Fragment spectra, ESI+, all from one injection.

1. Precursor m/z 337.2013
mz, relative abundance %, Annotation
97.0285, 25, C5H5O2+
123.0805, 3, 
129.0546, 4, C6H9O3+
133.1012, 2, 
151.0755, 33, C9H11O2+
161.0962, 3, 
175.1119, 5, C12H15O+
179.0704, 3, 
189.1274, 9, C13H17O+
207.1381, 16, C13H19O2+
217.1226, 4, C14H17O2+
235.1330, 90, C14H19O3+
249.1122, 2, 
287.1638, 2, 
305.1748, 9, C18H25O4+ loss of CH4O
319.1895, 4, 
337.2011, 100, C19H29O5+ precursor
Assignment: C19H29O5+; most likely C19H28O5 as [M+H]+. No structure assigned. (p = 0.83). Retention 464 s.

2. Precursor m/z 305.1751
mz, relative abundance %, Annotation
85.0286, 26, C4H5O2+
109.0649, 12, C7H9O+
135.0806, 14, C9H11O+
151.0755, 26, C9H11O2+
161.0963, 18, C11H13O+
163.0758, 16, C10H11O2+
165.0912, 20, C10H13O2+
189.0914, 17, C12H13O2+
189.1275, 22, C13H17O+
205.1228, 13, C13H17O2+
207.1381, 36, C13H19O2+ loss of C5H6O2
227.1433, 14, C16H19O+ loss of C2H6O3
231.1017, 18, C14H15O3+ loss of C4H10O
245.1538, 21, C16H21O2+ loss of C2H4O2
247.1337, 22, C15H19O3+ loss of C3H6O
269.1535, 13, C18H21O2+ loss of 2 H2O
287.1643, 38, C18H23O3+ loss of H2O
305.1749, 100, C18H25O4+ precursor
Assignment: Composition C18H25O4+; not identified further. (p = 1.00). Retention 455 s.

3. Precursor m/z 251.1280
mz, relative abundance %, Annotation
83.0858, 10, C6H11+
107.0856, 12, C8H11+
125.0235, 30, C6H5O3+
131.0854, 11, C10H11+
145.1013, 17, C11H13+
149.0965, 16, C10H13O+
167.0708, 10, C9H11O3+ loss of C5H8O
173.0962, 17, C12H13O+ loss of C2H6O3
173.1329, 11, C13H17+ loss of CH2O4
177.0913, 11, C11H13O2+ loss of C3H6O2
191.1070, 25, C12H15O2+ loss of C2H4O2
193.0861, 43, C11H13O3+ loss of C3H6O
205.1227, 10, C13H17O2+ loss of CH2O2
209.1175, 51, C12H17O3+ loss of C2H2O
219.1019, 11, C13H15O3+ loss of CH4O
233.1174, 10, C14H17O3+ loss of H2O
233.1539, 13, 
251.1280, 100, C14H19O4+ precursor
Assignment: Composition C14H19O4+; not identified further. (p = 1.00). Retention 459 s.

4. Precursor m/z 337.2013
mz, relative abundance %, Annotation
85.0286, 2, 
97.0286, 26, C5H5O2+
123.0805, 3, 
129.0548, 4, C6H9O3+
133.1012, 2, 
151.0756, 35, C9H11O2+
161.0963, 4, C11H13O+
175.1120, 5, C12H15O+
179.0706, 4, 
189.1277, 10, C13H17O+
207.1383, 17, C13H19O2+
217.1228, 4, C14H17O2+
235.1332, 93, C14H19O3+
249.1127, 2, 
287.1643, 3, 
305.1751, 8, C18H25O4+ loss of CH4O
319.1909, 4, 
337.2015, 100, C19H29O5+ precursor
Assignment: C19H29O5+; most likely C19H28O5 as [M+H]+. No structure assigned. (p = 0.83). Retention 458 s.

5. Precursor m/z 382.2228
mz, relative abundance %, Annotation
93.0699, 28, C7H9+
107.0855, 32, C8H11+
149.0961, 27, C10H13O+
205.0858, 38, C12H13O3+
279.1225, 33, C15H19O5+
287.1284, 33, C17H19O4+ loss of C3H13NO2
287.1642, 40, C18H23O3+ loss of C2H9NO3
301.1797, 57, C19H25O3+ loss of CH7NO3
305.1383, 39, C17H21O5+ loss of C3H11NO
305.1747, 33, C18H25O4+ loss of C2H7NO2
319.1536, 46, C18H23O5+ loss of C2H9NO
319.1904, 57, C19H27O4+ loss of CH5NO2
329.1749, 54, C20H25O4+ loss of 2 H2O + NH3
333.1331, 35, 
347.1481, 39, 
347.1858, 100, C20H27O5+ loss of H2O + NH3
365.1590, 58, 
365.1965, 74, C20H29O6+ loss of NH3
Assignment: C20H32NO6+; most likely C20H28O6 as [M+NH4]+. No structure assigned. (p = 0.93). Retention 468 s.

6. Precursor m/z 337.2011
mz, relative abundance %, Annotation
97.0285, 24, C5H5O2+
123.0806, 3, 
129.0547, 4, C6H9O3+
133.1013, 2, 
151.0755, 32, C9H11O2+
161.0962, 3, 
175.1119, 5, C12H15O+
179.0705, 3, 
189.1275, 10, C13H17O+
191.1433, 2, 
207.1381, 16, C13H19O2+
217.1226, 4, C14H17O2+
235.1331, 89, C14H19O3+
249.1120, 2, 
287.1643, 2, 
305.1748, 9, C18H25O4+ loss of CH4O
319.1899, 3, 
337.2013, 100, C19H29O5+ precursor
Assignment: C19H29O5+; most likely C19H28O5 as [M+H]+. No structure assigned. (p = 0.83). Retention 470 s.

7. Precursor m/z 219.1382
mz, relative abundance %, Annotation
105.0700, 7, C8H9+
117.0700, 6, C9H9+
119.0855, 10, C9H11+
121.0649, 8, C8H9O+ loss of C6H10O
131.0857, 29, C10H11+ loss of C4H8O2
133.1010, 8, C10H13+ loss of C4H6O2
145.0651, 6, C10H9O+ loss of C4H10O
145.1013, 38, C11H13+ loss of C3H6O2
159.0807, 13, C11H11O+ loss of C3H8O
159.1171, 12, C12H15+ loss of C2H4O2
173.0973, 8, 
173.1327, 100, C13H17+ loss of CH2O2
177.0909, 7, C11H13O2+ loss of C3H6
177.1275, 9, C12H17O+ loss of C2H2O
191.1432, 17, C13H19O+ loss of CO
201.0913, 14, 
201.1278, 7, C14H17O+ loss of H2O
219.1380, 84, C14H19O2+ precursor
Assignment: Composition C14H19O2+; not identified further. (p = 1.00). Retention 463 s.

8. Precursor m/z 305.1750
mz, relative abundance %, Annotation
79.0544, 11, C6H7+
81.0701, 12, C6H9+
93.0701, 13, C7H9+
107.0491, 12, C7H7O+
107.0856, 12, C8H11+
109.0648, 18, C7H9O+
121.0651, 12, C8H9O+
123.0804, 11, C8H11O+
137.0598, 12, C8H9O2+
147.0804, 12, C10H11O+
157.1014, 11, C12H13+
161.0963, 12, C11H13O+
227.1432, 11, C16H19O+ loss of C2H6O3
245.1543, 20, C16H21O2+ loss of C2H4O2
259.1697, 14, C17H23O2+ loss of CH2O2
269.1535, 13, C18H21O2+ loss of 2 H2O
287.1642, 33, C18H23O3+ loss of H2O
305.1749, 100, C18H25O4+ precursor
Assignment: Composition C18H25O4+; not identified further. (p = 1.00). Retention 463 s.

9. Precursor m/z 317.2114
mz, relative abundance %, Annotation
85.0286, 100, C4H5O2+
93.0699, 73, C7H9+
105.0700, 64, C8H9+
107.0858, 81, C8H11+
121.1014, 55, C9H13+
131.0857, 60, C10H11+
135.0807, 60, C9H11O+
143.0860, 62, C11H11+
145.1017, 63, C11H13+
147.0808, 60, C10H11O+
157.1011, 58, C12H13+
159.1169, 62, C12H15+
161.0966, 56, C11H13O+
169.1009, 54, C13H13+
201.1275, 74, C14H17O+
299.1644, 78, 
299.2008, 70, C20H27O2+ loss of H2O
317.2122, 70, C20H29O3+ precursor
Assignment: Composition C20H29O3+; not identified further. (p = 1.00). Retention 455 s.

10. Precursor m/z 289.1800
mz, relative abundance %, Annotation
85.0650, 4, 
95.0492, 10, C6H7O+
109.0650, 55, C7H9O+
109.1013, 27, C8H13+
137.0963, 12, C9H13O+
147.0807, 6, C10H11O+
151.0756, 100, C9H11O2+
161.0959, 3, 
173.0963, 3, 
175.0756, 8, C11H11O2+
187.1120, 3, 
203.1434, 9, C14H19O+ loss of C4H6O2
213.1275, 4, 
229.1588, 5, C16H21O+ loss of C2H4O2
231.1382, 8, C15H19O2+ loss of C3H6O
233.1175, 4, C14H17O3+ loss of C4H8
271.1691, 5, C18H23O2+ loss of H2O
289.1799, 24, C18H25O3+ precursor
Assignment: Composition C18H25O3+; not identified further. (p = 1.00). Retention 464 s.

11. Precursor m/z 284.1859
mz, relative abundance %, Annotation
95.0856, 6, C7H11+
107.0858, 14, C8H11+
119.0860, 8, C9H11+
121.1012, 6, C9H13+
123.0805, 5, C8H11O+
145.1015, 15, C11H13+
147.0807, 5, C10H11O+
147.1170, 25, C11H15+
149.0963, 5, C10H13O+
165.1275, 6, C11H17O+
171.1174, 8, C13H15+
189.1276, 100, C13H17O+ loss of C2H9NO3
221.1540, 10, C14H21O2+ loss of CH5NO2
231.1379, 7, C15H19O2+ loss of 2 H2O + NH3
235.1337, 9, C14H19O3+ loss of CH7NO
249.1494, 14, C15H21O3+ loss of H2O + NH3
267.1234, 7, 
267.1589, 13, C15H23O4+ loss of NH3
Assignment: Composition C15H26NO4+; not identified further. (p = 1.00). Retention 463 s.

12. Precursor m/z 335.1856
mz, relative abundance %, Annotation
93.0700, 10, C7H9+
95.0856, 8, C7H11+
107.0853, 9, C8H11+
119.0856, 9, C9H11+
121.1014, 9, C9H13+
131.0852, 9, C10H11+
137.0599, 9, C8H9O2+
151.0755, 18, C9H11O2+
177.0909, 10, C11H13O2+
197.1328, 9, C15H17+
207.1376, 13, C13H19O2+
215.1434, 8, C15H19O+
247.0962, 13, C14H15O4+ loss of C5H12O
257.1536, 8, C17H21O2+ loss of C2H6O3
285.1479, 9, C18H21O3+ loss of CH6O2
303.1593, 100, C18H23O4+ loss of CH4O
317.1746, 16, C19H25O4+ loss of H2O
335.1853, 66, C19H27O5+ precursor
Assignment: Composition C19H27O5+; not identified further. (p = 1.00). Retention 462 s.

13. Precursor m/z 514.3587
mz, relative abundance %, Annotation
81.0701, 4, 
93.0702, 7, C7H9+
95.0492, 4, C6H7O+
95.0857, 4, C7H11+
97.0648, 4, 
99.0443, 4, C5H7O2+
101.0598, 4, 
103.0754, 16, C5H11O2+
107.0858, 6, C8H11+
109.0649, 5, C7H9O+
111.0440, 3, 
115.0756, 17, C6H11O2+
117.0911, 9, C6H13O2+
131.0704, 100, C6H11O3+
137.0957, 3, 
149.0961, 4, 
184.0734, 9, 
189.1119, 3, 
Assignment: C24H52NO10+; most likely C24H48O10 as [M+NH4]+. No structure assigned. (p = 0.93). Retention 473 s.
Ranked candidates for C24H48O10 [M+NH4]+: CC(O)COC(C)COC(C)COC(C)COC(C)COC(C)COC(C)COC(C)C(=O)O (in silico) (0.12) | CC(O)COC(C)COC(C)COC(C)C(=O)OC(C)COC(C)COC(C)COC(C)CO (0.07) | CC(O)COC(C)COC(C)COC(C)COC(C)COC(C)COC(C)COCCC(=O)O (0.05) | none of these (0.76)

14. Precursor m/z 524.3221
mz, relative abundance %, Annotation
86.0966, 5, C5H12N+
104.1071, 100, C5H14NO+
132.1021, 29, C6H14NO2+
178.1076, 5, C7H16NO4+
332.1707, 2, 
506.3117, 27, C28H44NO7+ loss of H2O
524.3224, 44, C28H46NO8+ precursor
Assignment: Best ion formula, uncertain: C28H46NO8+. (p = 0.84). Retention 453 s.

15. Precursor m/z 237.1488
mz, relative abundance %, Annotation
105.0336, 6, C7H5O+
109.1013, 2, 
119.0857, 4, 
131.0857, 10, C10H11+
133.1014, 3, 
145.1013, 12, C11H13+ loss of C3H8O3
147.1171, 2, 
163.0756, 6, C10H11O2+ loss of C4H10O
173.1327, 54, C13H17+ loss of CH2O2 + H2O
177.0912, 3, 
177.1274, 2, 
191.1068, 3, 
191.1432, 10, C13H19O+ loss of CH2O2
219.1383, 100, C14H19O2+ loss of H2O
237.1484, 9, C14H21O3+ precursor
Assignment: C14H21O3+; most likely C14H20O3 as [M+H]+. No structure assigned. (p = 0.97). Retention 463 s.

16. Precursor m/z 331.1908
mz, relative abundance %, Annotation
81.0702, 7, C6H9+
93.0700, 8, C7H9+
119.0858, 7, C9H11+
121.0652, 8, C8H9O+
121.1015, 8, C9H13+
143.0857, 8, C11H11+
149.0964, 9, C10H13O+
161.0964, 7, C11H13O+
174.9895, 10, 
177.0912, 11, C11H13O2+
187.1120, 13, C13H15O+
195.1170, 9, C15H15+
229.1226, 11, C15H17O2+
271.1697, 8, C18H23O2+ loss of C2H4O2
285.1852, 8, C19H25O2+ loss of CH2O2
295.1700, 13, C20H23O2+ loss of 2 H2O
313.1796, 35, C20H25O3+ loss of H2O
331.1907, 100, C20H27O4+ precursor
Assignment: Composition C20H27O4+; not identified further. (p = 1.00). Retention 457 s.

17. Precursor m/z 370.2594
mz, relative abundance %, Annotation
79.0545, 32, C6H7+
81.0702, 29, C6H9+
91.0544, 77, C7H7+
93.0700, 42, C7H9+
95.0857, 33, C7H11+
105.0700, 39, C8H9+
107.0857, 34, C8H11+
117.0700, 100, C9H9+
119.0857, 46, C9H11+
131.0857, 59, C10H11+
133.1013, 99, C10H13+
143.0858, 36, C11H11+
145.1014, 39, C11H13+
157.1014, 34, C12H13+
161.0963, 88, C11H13O+
169.1014, 29, C13H13+
183.1170, 43, C14H15+
201.1276, 36, C14H17O+
Assignment: C20H36NO5+; most likely C20H32O5 as [M+NH4]+. No structure assigned. (p = 0.99). Retention 458 s.

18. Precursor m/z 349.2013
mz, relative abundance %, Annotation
81.0702, 27, C6H9+
91.0543, 18, C7H7+
93.0700, 19, C7H9+
105.0700, 21, C8H9+
107.0853, 20, C8H11+
109.0649, 22, C7H9O+
119.0854, 24, C9H11+
133.1012, 20, C10H13+
145.1015, 21, C11H13+
151.0753, 31, C9H11O2+
159.1168, 18, C12H15+
215.1067, 18, C14H15O2+
229.1225, 20, C15H17O2+
289.1797, 19, C18H25O3+ loss of C2H4O2
313.1801, 20, C20H25O3+ loss of 2 H2O
317.1751, 41, C19H25O4+ loss of CH4O
331.1904, 41, C20H27O4+ loss of H2O
349.2003, 100, C20H29O5+ precursor
Assignment: Composition C20H29O5+; not identified further. (p = 1.00). Retention 469 s.

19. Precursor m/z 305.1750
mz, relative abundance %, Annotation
119.0856, 8, C9H11+
121.0649, 9, C8H9O+
123.0805, 8, C8H11O+
149.0599, 13, C9H9O2+
151.0755, 41, C9H11O2+
161.0963, 9, C11H13O+
163.0754, 11, C10H11O2+
189.0913, 10, C12H13O2+
189.1273, 12, C13H17O+
203.1064, 7, C13H15O2+
205.1226, 10, C13H17O2+
207.1382, 10, C13H19O2+ loss of C5H6O2
227.1432, 9, C16H19O+ loss of C2H6O3
231.1022, 14, C14H15O3+ loss of C4H10O
247.1332, 22, C15H19O3+ loss of C3H6O
249.1123, 7, C14H17O4+ loss of C4H8
287.1641, 16, C18H23O3+ loss of H2O
305.1748, 100, C18H25O4+ precursor
Assignment: Composition C18H25O4+; not identified further. (p = 0.99). Retention 473 s.

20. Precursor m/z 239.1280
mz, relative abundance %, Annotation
105.0700, 8, C8H9+
107.0857, 9, C8H11+
119.0858, 15, C9H11+
133.1013, 18, C10H13+
137.0599, 14, C8H9O2+
137.0962, 12, C9H13O+
147.0806, 9, C10H11O+ loss of C3H8O3
151.1119, 14, C10H15O+ loss of C3H4O3
161.0963, 19, C11H13O+ loss of C2H6O3
163.1120, 14, C11H15O+ loss of C2H4O3
165.0914, 35, C10H13O2+ loss of C3H6O2
179.1069, 72, C11H15O2+ loss of C2H4O2
180.1147, 17, C11H16O2+•
189.0912, 17, C12H13O2+ loss of CH6O2
193.1226, 33, C12H17O2+ loss of CH2O2
207.1019, 100, C12H15O3+ loss of CH4O
221.1541, 13, 
239.1281, 85, C13H19O4+ precursor
Assignment: C13H19O4+; most likely C13H18O4 as [M+H]+. No structure assigned. (p = 0.96). Retention 469 s.

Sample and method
Source given for the study: Ocean Environmental Samples
MS platform: Q Exactive
Sample: method: Q Exactive LC-MS
Title: 220420 PlumesBlooms EnvMetabOrbi
MassIVE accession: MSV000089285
